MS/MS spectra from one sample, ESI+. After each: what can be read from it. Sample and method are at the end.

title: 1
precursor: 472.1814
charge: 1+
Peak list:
> 111.0443 290 [C6H7O2+]
> 155.0703 316 [C8H11O3+]
> 173.0811 336 [C8H13O4+]
> 217.1070 957 [C10H17O5+]
> 239.1072 203 [C16H15O2+]
> 241.1222 205 [C16H17O2+]
> 255.1019 197 [C16H15O3+]
> 311.1274 231 [C19H19O4+]
> 313.1074 281 [C18H17O5+]
> 327.1226 370 [C19H19O5+]
> 329.1385 223 [C19H21O5+]
> 331.1174 200 [C18H19O6+]
> 345.0959 210
> 345.1343 371 [C19H21O6+]
> 349.1289 198 [C18H21O7+]
> 355.1168 290 [C20H19O6+]
> 355.1522 254
> 359.1126 241 [C19H19O7+]
> 373.1288 683 [C20H21O7+]
> 391.0999 207
> 391.1404 731 [C20H23O8+]
> 401.1193 366
> 401.1617 230
> 409.1531 376
> 419.1303 733
> 419.1737 371
> 437.1454 999 [C21H25O10+]
> 455.1591 199
$$$$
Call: Likely formula C21H26O11 ([M+NH4]+, ion C21H30NO11+). tR 4.1 min.

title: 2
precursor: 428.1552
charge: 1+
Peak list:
> 215.1068 233 [C14H15O2+]
> 227.1077 193 [C15H15O2+]
> 241.1226 218 [C16H17O2+]
> 255.1026 205 [C16H15O3+]
> 273.1122 247 [C16H17O4+]
> 283.1331 225 [C18H19O3+]
> 285.1125 204 [C17H17O4+]
> 287.0919 181 [C16H15O5+]
> 287.1279 215 [C17H19O4+]
> 301.1076 338 [C17H17O5+]
> 301.1441 320 [C18H21O4+]
> 311.1276 216
> 315.1231 222 [C18H19O5+]
> 319.1176 237 [C17H19O6+]
> 329.1017 407 [C18H17O6+]
> 329.1389 570
> 333.0973 183 [C17H17O7+]
> 347.1123 644 [C18H19O7+]
> 347.1498 472
> 357.1333 433
> 365.1235 484 [C18H21O8+]
> 365.1618 194
> 375.1064 531
> 375.1447 771
> 393.1174 999 [C19H21O9+]
> 393.1560 870
> 411.1203 537
> 411.1790 296
$$$$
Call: Likely formula C19H22O10 ([M+NH4]+, ion C19H26NO10+). tR 4.2 min.

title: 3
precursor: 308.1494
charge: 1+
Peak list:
> 103.0388 38 [C4H7O3+]
> 109.0647 54 [C7H9O+]
> 117.0548 38 [C5H9O3+]
> 124.0755 36 [C7H10NO+]
> 131.0853 30 [C10H11+]
> 139.0755 35 [C8H11O2+]
> 173.0960 36 [C12H13O+]
> 173.1328 32 [C13H17+]
> 188.1063 33 [C12H14NO+]
> 202.1217 32
> 216.1030 46 [C13H14NO2+]
> 230.1177 203 [C14H16NO2+]
> 244.0983 44
> 244.1354 40
> 248.1290 49 [C14H18NO3+]
> 255.1237 30 [C13H19O5+]
> 258.1119 48 [C15H16NO3+]
> 262.1082 51 [C14H16NO4+]
> 262.1438 136 [C15H20NO3+]
> 263.1402 39
> 272.1294 34 [C16H18NO3+]
> 276.1237 109 [C15H18NO4+]
> 290.1044 102
> 290.1385 745 [C16H20NO4+]
> 290.1725 47
> 290.2097 35
> 291.1311 67
> 308.1498 999 [precursor]
$$$$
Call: Likely formula C16H21NO5 ([M+H]+, ion C16H22NO5+). tR 4.3 min.

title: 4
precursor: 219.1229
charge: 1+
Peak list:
> 83.0493 134 [C5H7O+]
> 87.0442 28
> 95.0857 35
> 101.0598 921 [C5H9O2+]
> 105.0700 57 [C8H9+]
> 111.0441 780 [C6H7O2+]
> 113.0602 28
> 123.0804 189 [C8H11O+]
> 129.0547 999 [C6H9O3+]
> 131.0857 23
> 145.1015 33
> 147.0653 816 [C6H11O4+]
> 151.0755 358 [C9H11O2+]
> 160.0762 29
> 173.0956 30
> 174.0919 40
> 183.1020 42 [C10H15O3+]
$$$$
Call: Likely formula C10H18O5 ([M+H]+, ion C10H19O5+). tR 4.3 min.

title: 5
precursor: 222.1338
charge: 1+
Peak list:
> 83.0493 73 [C5H7O+]
> 97.0649 45 [C6H9O+]
> 101.0597 27
> 111.0441 432 [C6H7O2+]
> 115.0754 286 [C6H11O2+]
> 129.0546 186 [C6H9O3+]
> 143.0703 352 [C7H11O3+]
> 155.0703 252 [C8H11O3+]
> 161.0809 307 [C7H13O4+]
> 173.0809 361 [C8H13O4+]
> 187.0965 999 [C9H15O4+]
$$$$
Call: Composition C9H20NO5+; not identified further. tR 4.4 min.

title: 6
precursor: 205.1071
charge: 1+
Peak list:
> 83.0493 257 [C5H7O+]
> 89.0234 24
> 95.0492 31
> 97.0649 123 [C6H9O+]
> 99.0805 36
> 101.0598 94 [C5H9O2+]
> 103.0389 21
> 111.0441 999 [C6H7O2+]
> 115.0754 831 [C6H11O2+]
> 127.0754 36
> 129.0103 24
> 129.0546 581 [C6H9O3+]
> 143.0703 356 [C7H11O3+]
> 151.0755 41 [C9H11O2+]
> 155.0703 594 [C8H11O3+]
> 161.0809 252 [C7H13O4+]
> 173.0809 534 [C8H13O4+]
> 187.0966 693 [C9H15O4+]
$$$$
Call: Composition C9H17O5+; not identified further. tR 4.4 min.

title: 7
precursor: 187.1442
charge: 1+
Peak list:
> 88.0758 999 [C4H10NO+]
> 111.0442 28
> 114.0550 31
> 127.0755 23
> 131.0816 237 [C5H11N2O2+]
> 141.0911 20
> 155.0703 105
> 187.1443 282 [precursor]
$$$$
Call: Likely formula C9H18N2O2 ([M+H]+, ion C9H19N2O2+). tR 4.5 min.
Possible structures for C9H18N2O2 [M+H]+ (probability): N-tert-butylmorpholine-4-carboxamide, CC(C)(C)NC(=O)N1CCOCC1 0.34; something else 0.66

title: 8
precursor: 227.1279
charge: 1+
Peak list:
> 79.0545 54 [C6H7+]
> 93.0700 156 [C7H9+]
> 95.0492 22
> 100.1121 114
> 107.0856 320 [C8H11+]
> 109.0649 174 [C7H9O+]
> 117.0548 88 [C5H9O3+]
> 117.0698 96 [C9H9+]
> 135.0805 345 [C9H11O+]
> 137.0962 35
> 153.0911 999 [C9H13O2+]
> 209.1174 116 [C12H17O3+]
> 209.1654 35
> 227.1279 299 [precursor]
$$$$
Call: Likely formula C12H18O4 ([M+H]+, ion C12H19O4+). tR 4.5 min.

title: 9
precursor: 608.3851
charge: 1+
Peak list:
> 87.0443 135 [C4H7O2+]
> 89.0598 999 [C4H9O2+]
> 112.1122 48
> 130.1225 52
> 131.0705 49 [C6H11O3+]
> 133.0860 684 [C6H13O3+]
> 174.1126 300 [C8H16NO3+]
> 175.0968 28
> 177.1123 148 [C8H17O4+]
> 230.1753 477 [C12H24NO3+]
> 231.1790 27
> 591.3578 50 [C26H55O14+]
$$$$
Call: Composition C26H58NO14+; not identified further. Likely class: Organooxygen compounds. tR 4.6 min.

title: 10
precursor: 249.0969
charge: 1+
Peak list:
> 75.0444 28
> 97.0649 151 [C6H9O+]
> 101.0598 24
> 103.0755 91 [C5H11O2+]
> 105.0184 86 [C3H5O4+]
> 111.0442 70 [C6H7O2+]
> 115.0391 36
> 115.0755 433 [C6H11O2+]
> 121.0860 37
> 129.0183 135 [C5H5O4+]
> 129.0548 25
> 133.0497 180 [C5H9O4+]
> 139.0027 32
> 149.0964 24
> 155.0704 60 [C8H11O3+]
> 157.0150 22
> 157.0498 999 [C7H9O4+]
> 173.0812 86 [C8H13O4+]
> 185.0272 109
> 189.0579 24
$$$$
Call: Likely formula C10H16O7 ([M+H]+, ion C10H17O7+). tR 4.7 min.
Possible structures for C10H16O7 [M+H]+ (probability): 5-ethoxy-3-ethoxycarbonyl-3-hydroxy-5-oxopentanoic acid, CCOC(=O)CC(O)(CC(=O)O)C(=O)OCC 0.18; CCOC(=O)CC(O)(CC(=O)OCC)C(=O)O 0.16; something else 0.66

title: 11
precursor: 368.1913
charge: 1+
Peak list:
> 83.0493 110 [C5H7O+]
> 87.0442 117 [C4H7O2+]
> 89.0598 38
> 101.0598 156 [C5H9O2+]
> 111.0441 579 [C6H7O2+]
> 117.0546 672 [C5H9O3+]
> 129.0546 239 [C6H9O3+]
> 147.0652 55 [C6H11O4+]
> 155.0703 559 [C8H11O3+]
> 173.0809 999 [C8H13O4+]
> 185.0809 220 [C9H13O4+]
> 199.0965 81 [C10H15O4+]
> 217.1072 863 [C10H17O5+]
> 227.0912 47
> 245.1021 155
> 273.1334 230 [C13H21O6+]
> 289.1282 48 [C13H21O7+]
> 291.1443 21
> 333.1547 648 [C15H25O8+]
$$$$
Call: Likely formula C15H26O9 ([M+NH4]+, ion C15H30NO9+). Likely class: Glycerolipids. tR 4.7 min.

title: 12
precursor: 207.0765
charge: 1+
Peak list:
> 88.0757 28
> 89.0598 33
> 104.0495 91 [C7H6N+]
> 105.0701 46 [C8H9+]
> 107.0857 39
> 109.0649 38
> 117.0912 98
> 119.0858 76 [C9H11+]
> 121.1013 27
> 123.0804 40
> 131.1068 80
> 132.0445 30
> 133.1010 43
> 147.0553 170 [C8H7N2O+]
> 147.0804 92
> 147.1172 51
> 149.0965 69
> 161.0963 73
> 161.1329 34
> 165.0910 30
> 165.1277 30
> 175.0504 999 [C9H7N2O2+]
> 179.1069 27
> 189.0545 53
> 189.0902 46
> 189.1271 52
> 190.0864 58
> 207.0777 24 [precursor]
$$$$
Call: Composition C10H11N2O3+; not identified further. Possibly formed in the source. tR 5.1 min.

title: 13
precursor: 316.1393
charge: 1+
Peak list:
> 99.0441 26
> 149.0235 132 [C8H5O3+]
> 193.0496 473
> 237.0759 999 [C12H13O5+]
> 255.0864 44 [C12H15O6+]
> 263.1281 28
> 281.1020 69 [C14H17O6+]
> 281.1382 55
> 299.1125 25
> 299.1483 21
$$$$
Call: Likely formula C14H18O7 ([M+NH4]+, ion C14H22NO7+). Likely class: Benzene and substituted derivatives. tR 5.1 min.
Possible structures for C14H18O7 [M+NH4]+ (probability): O=C(OCCO)c1ccc(C(=O)OCCOCCO)cc1 0.18; 4-[2-[2-(2-hydroxyethoxy)ethoxy]ethoxycarbonyl]benzoic acid, O=C(O)c1ccc(C(=O)OCCOCCOCCO)cc1 0.14; something else 0.68

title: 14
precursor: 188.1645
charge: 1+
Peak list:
> 79.0545 81 [C6H7+]
> 81.0701 201 [C6H9+]
> 83.0493 47 [C5H7O+]
> 83.0857 163 [C6H11+]
> 86.0602 56 [C4H8NO+]
> 93.0700 243 [C7H9+]
> 95.0856 229 [C7H11+]
> 97.0649 312 [C6H9O+]
> 100.0757 107 [C5H10NO+]
> 107.0856 323 [C8H11+]
> 109.1013 129 [C8H13+]
> 111.0805 130 [C7H11O+]
> 111.1169 161 [C8H15+]
> 114.0914 84 [C6H12NO+]
> 115.0754 20
> 128.1434 43 [C8H18N+]
> 135.1169 999 [C10H15+]
> 153.1275 717 [C10H17O+]
> 170.1540 208 [C10H20NO+]
> 171.1381 30
> 188.1645 63 [precursor]
$$$$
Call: Composition C10H22NO2+; not identified further. tR 5.2 min.

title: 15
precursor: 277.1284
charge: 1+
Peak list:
> 83.0493 27
> 87.0442 999 [C4H7O2+]
> 101.0598 39
> 111.0441 87 [C6H7O2+]
> 129.0547 33
> 149.0810 34
> 155.0704 152 [C8H11O3+]
> 173.0810 419 [C8H13O4+]
> 217.1070 62 [C10H17O5+]
$$$$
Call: Likely formula C12H20O7 ([M+H]+, ion C12H21O7+). Likely class: Carboxylic acids and derivatives. tR 5.2 min.
Possible structures for C12H20O7 [M+H]+ (probability): 6-[2-(2-acetyloxyethoxy)ethoxy]-6-oxohexanoic acid, CC(=O)OCCOCCOC(=O)CCCCC(=O)O (in silico) 0.19; something else 0.81

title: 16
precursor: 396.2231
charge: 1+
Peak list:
> 83.0493 81 [C5H7O+]
> 85.0649 38
> 97.0648 31
> 111.0441 345 [C6H7O2+]
> 113.0597 103 [C6H9O2+]
> 115.0755 168 [C6H11O2+]
> 129.0547 111 [C6H9O3+]
> 130.0863 53
> 131.0704 52 [C6H11O3+]
> 143.0704 384 [C7H11O3+]
> 148.0968 29
> 155.0704 167 [C8H11O3+]
> 161.0810 355 [C7H13O4+]
> 173.0810 213 [C8H13O4+]
> 187.0966 376 [C9H15O4+]
> 199.0962 36
> 217.1072 999 [C10H17O5+]
> 249.1334 511 [C11H21O6+]
> 297.1491 23
> 315.1227 31
> 315.1595 39
> 333.1330 28
> 343.1168 22
> 343.1543 40
> 361.1275 57
> 361.1654 64
> 379.1384 58
> 379.1764 47
$$$$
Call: Likely formula C17H30O9 ([M+NH4]+, ion C17H34NO9+). tR 5.4 min.

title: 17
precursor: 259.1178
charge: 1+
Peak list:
> 83.0493 259 [C5H7O+]
> 97.0649 147 [C6H9O+]
> 111.0442 999 [C6H7O2+]
> 115.0755 414 [C6H11O2+]
> 129.0547 532 [C6H9O3+]
> 143.0704 333 [C7H11O3+]
> 147.0654 26
> 161.0810 259 [C7H13O4+]
> 259.1178 381 [precursor]
$$$$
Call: Composition C12H19O6+; not identified further. tR 5.5 min.

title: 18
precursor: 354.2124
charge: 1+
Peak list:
> 83.0492 26
> 89.0598 37
> 99.0806 24
> 111.0441 91 [C6H7O2+]
> 115.0756 35
> 117.0911 113 [C6H13O2+]
> 129.0546 31
> 143.0703 28
> 155.0703 269 [C8H11O3+]
> 161.0809 21
> 173.0811 80 [C8H13O4+]
> 175.1328 34
> 187.0966 999 [C9H15O4+]
> 217.1050 31
> 255.1385 22
> 273.1128 25
> 273.1490 43
> 291.1227 35
> 291.1592 40
> 301.1433 48
> 305.1599 109 [C14H25O7+]
> 309.2274 87
> 319.1172 42
> 319.1544 102
> 336.1464 21
> 337.1276 58
> 337.1656 72
$$$$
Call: Likely formula C15H28O8 ([M+NH4]+, ion C15H32NO8+). tR 5.5 min.
Possible structures for C15H28O8 [M+NH4]+ (probability): COC(=O)CCCCC(=O)OCCOCCOCCOCCO (in silico) 0.07; O=C(O)CCCCCC(=O)OCCOCCOCCOCCO (in silico) 0.04; something else 0.89

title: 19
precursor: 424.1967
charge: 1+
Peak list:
> 173.0810 315 [C8H13O4+]
> 217.1057 247
> 249.1324 178
> 269.1546 183 [C18H21O2+]
> 281.1543 182 [C19H21O2+]
> 283.1333 174 [C18H19O3+]
> 297.1487 320 [C19H21O3+]
> 299.1642 265 [C19H23O3+]
> 301.1427 164
> 315.1229 157 [C18H19O5+]
> 315.1594 303 [C19H23O4+]
> 317.1762 281
> 325.1429 357 [C20H21O4+]
> 325.1803 197
> 329.1382 244 [C19H21O5+]
> 343.1544 641 [C20H23O5+]
> 343.1913 167
> 361.1273 161
> 361.1653 491 [C20H25O6+]
> 371.1486 556 [C21H23O6+]
> 371.1868 196
> 389.1205 216
> 389.1595 999 [C21H25O7+]
> 389.1983 166
> 406.2173 184
> 407.1320 194
> 407.1731 898
> 424.1974 203 [precursor]
$$$$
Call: Likely formula C21H26O8 ([M+NH4]+, ion C21H30NO8+). tR 5.7 min.

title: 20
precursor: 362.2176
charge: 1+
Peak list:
> 81.0702 72 [C6H9+]
> 83.0496 53 [C5H7O+]
> 83.0858 290 [C6H11+]
> 87.0441 92 [C4H7O2+]
> 89.0599 566 [C4H9O2+]
> 93.0701 54 [C7H9+]
> 99.0805 101 [C6H11O+]
> 100.0757 201 [C5H10NO+]
> 111.0442 310 [C6H7O2+]
> 111.0806 277 [C7H11O+]
> 128.0707 814 [C6H10NO2+]
> 128.1071 999 [C7H14NO+]
> 129.0548 42 [C6H9O3+]
> 129.0911 271 [C7H13O2+]
> 133.0861 311 [C6H13O3+]
> 140.1437 50 [C9H18N+]
> 146.1177 408 [C7H16NO2+]
> 155.0704 310 [C8H11O3+]
> 173.0812 228 [C8H13O4+]
> 177.0907 48 [C11H13O2+]
> 177.1125 61 [C8H17O4+]
> 217.1070 186 [C10H17O5+]
> 256.1545 407 [C13H22NO4+]
> 300.1807 165 [C15H26NO5+]
> 309.1364 45
> 327.2086 54
> 344.2240 44
> 345.1950 55
$$$$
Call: Composition C17H32NO7+; not identified further. Likely class: Fatty Acyls. tR 5.7 min.

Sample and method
Source given for the study: environmental samples
Mass spectrometer: Q Exactive
Run details: setting: coral reef; material: reef water dissolved organic matter
Dataset: Moorea2021 Diel PearlJam Recharge
